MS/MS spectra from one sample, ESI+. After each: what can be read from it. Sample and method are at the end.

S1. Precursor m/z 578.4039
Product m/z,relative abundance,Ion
114.0899,35,C6H12NO+
126.1262,17,C8H16N+
147.1143,28,C11H15+
161.1306,45,C12H17+
167.0692,18,C9H11O3+
255.2084,198,C19H27+
256.2118,38,
273.2189,25,C19H29O+
435.2713,36,C25H39O6+
535.2485,19,
560.3923,96,C33H54NO6+
561.3901,24,
576.3882,42,
578.4036,999,precursor
Annotation?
Ion formula C33H56NO7+; adduct and structure open. Likely class: Steroids and steroid derivatives. Estimated probability 1.00. It comes off at 3.2 min.

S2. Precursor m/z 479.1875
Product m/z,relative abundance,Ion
163.1102,29,C11H15O+
227.0474,31,
231.1343,86,
271.0406,48,
283.1516,35,C15H23O5+
289.0500,89,C9H14NaO9+
375.1752,47,
393.1865,193,
409.1483,75,C20H25O9+
417.1867,62,C21H30NaO7+
435.1970,634,C21H32NaO8+
436.1991,150,
437.2059,59,
479.1879,999,precursor
Best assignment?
Likely formula C22H32O10 ([M+Na]+, ion C22H32NaO10+). Estimated probability 0.93. It comes off at 3.2 min.
Chance of each structure for C22H32O10 [M+Na]+: 0.19 CC1=CC(=O)CC(C)(C)C1C=CC(C)OC1OC(COC(=O)CC(=O)O)C(O)C(O)C1O (in silico); 0.81 not listed

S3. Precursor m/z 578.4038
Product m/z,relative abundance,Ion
114.0894,39,C6H12NO+
147.1132,32,
167.0680,39,C9H11O3+
253.1942,25,C19H25+
255.2092,168,C19H27+
256.2086,30,
273.2185,35,C19H29O+
417.1514,36,
435.2718,54,C25H39O6+
535.2518,49,
536.2576,25,
560.3906,85,C33H54NO6+
576.3865,72,
578.4030,999,precursor
Best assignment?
Ion formula C33H56NO7+; adduct and structure open. Likely class: Steroids and steroid derivatives. Estimated probability 0.99. It comes off at 3.3 min.

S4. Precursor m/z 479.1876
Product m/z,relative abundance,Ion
211.1676,71,C13H23O2+
231.1340,167,
233.1490,80,C13H22NaO2+
271.0403,99,
289.0505,156,
393.1862,213,
394.1905,54,
395.2002,128,
417.1853,50,C21H30NaO7+
435.1971,583,C21H32NaO8+
436.1986,174,
437.2109,285,
438.2123,67,
479.1876,999,precursor
Which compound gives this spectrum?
Likely formula C22H32O10 ([M+Na]+, ion C22H32NaO10+). Estimated probability 0.93. It comes off at 3.3 min.
Chance of each structure for C22H32O10 [M+Na]+: 0.19 CC1=CC(=O)CC(C)(C)C1C=CC(C)OC1OC(COC(=O)CC(=O)O)C(O)C(O)C1O (in silico); 0.81 not listed

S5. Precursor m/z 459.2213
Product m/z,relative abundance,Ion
109.0993,541,C8H13+
119.0849,168,C9H11+
127.0371,204,C6H7O3+
133.0991,470,C10H13+
135.1149,653,C10H15+
137.0935,404,C9H13O+
145.0456,190,
149.1310,231,C11H17+
151.1098,262,C10H15O+
175.1460,412,C13H19+
191.1410,548,C13H19O+
193.1567,614,C13H21O+
209.1518,268,C13H21O2+
211.1670,999,C13H23O2+
Identity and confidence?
Likely formula C22H34O10 ([M+H]+, ion C22H35O10+). Estimated probability 0.95. It comes off at 3.3 min.
Chance of each structure for C22H34O10 [M+H]+: 0.12 CC1=CC(=O)CC(C)(C)C1CCC(C)OC1OC(COC(=O)CC(=O)O)C(O)C(O)C1O; 0.88 not listed

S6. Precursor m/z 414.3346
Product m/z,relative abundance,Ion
147.1132,31,
157.0980,31,
159.1147,23,C12H15+
161.1313,27,
215.1768,29,
253.1925,104,C19H25+
254.1979,25,
255.2070,23,
271.2030,64,C19H27O+
273.2197,41,
396.3237,102,C27H42NO+
397.3242,50,
398.3372,23,
414.3346,999,precursor
Annotation?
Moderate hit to Solasodine, CC1CCC2(NC1)OC1CC3C4CC=C5CC(O)CCC5(C)C4CCC3(C)C1C2C; C27H43NO2 as [M+H]+. The formula is firmer than the structure. Belongs to Lipids and lipid-like molecules > Steroids and steroid derivatives. It comes off at 3.4 min.

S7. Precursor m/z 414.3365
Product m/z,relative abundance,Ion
114.0900,23,C6H12NO+
147.1152,23,C11H15+
159.1153,19,C12H15+
161.1308,66,C12H17+
253.1936,84,C19H25+
255.2082,65,C19H27+
271.2043,77,C19H27O+
273.2198,157,C19H29O+
274.2218,18,
396.3238,97,C27H42NO+
397.3271,20,
398.3398,95,
399.3420,21,
414.3365,999,precursor
Which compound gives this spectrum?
Ion formula C27H44NO2+; adduct and structure open. Likely class: Steroids and steroid derivatives. Estimated probability 1.00. It comes off at 3.4 min.

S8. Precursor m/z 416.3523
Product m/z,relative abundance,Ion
114.0900,21,C6H12NO+
126.1265,14,C8H16N+
147.1153,15,C11H15+
161.1310,94,C12H17+
162.1344,11,
255.2091,104,C19H27+
256.2123,16,
273.2201,248,C19H29O+
274.2229,43,
398.3410,177,C27H44NO+
399.3426,44,
400.3456,9,
414.3358,12,
416.3545,999,
Annotation?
[M+H]+ of C27H45NO2. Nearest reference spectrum Tomatidine, CC1CCC2(NC1)OC1CC3C4CCC5CC(O)CCC5(C)C4CCC3(C)C1C2C; the fit is partial, so an isomer is as likely. Class: Lipids and lipid-like molecules / Steroids and steroid derivatives. It comes off at 3.5 min.

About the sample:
Sample origin: Solanum lycopersicum
Instrument: maXis
Sample: method: maXis QTOF, C18, positive mode; material: petiole
Data set: 3D Nightshade MaXis
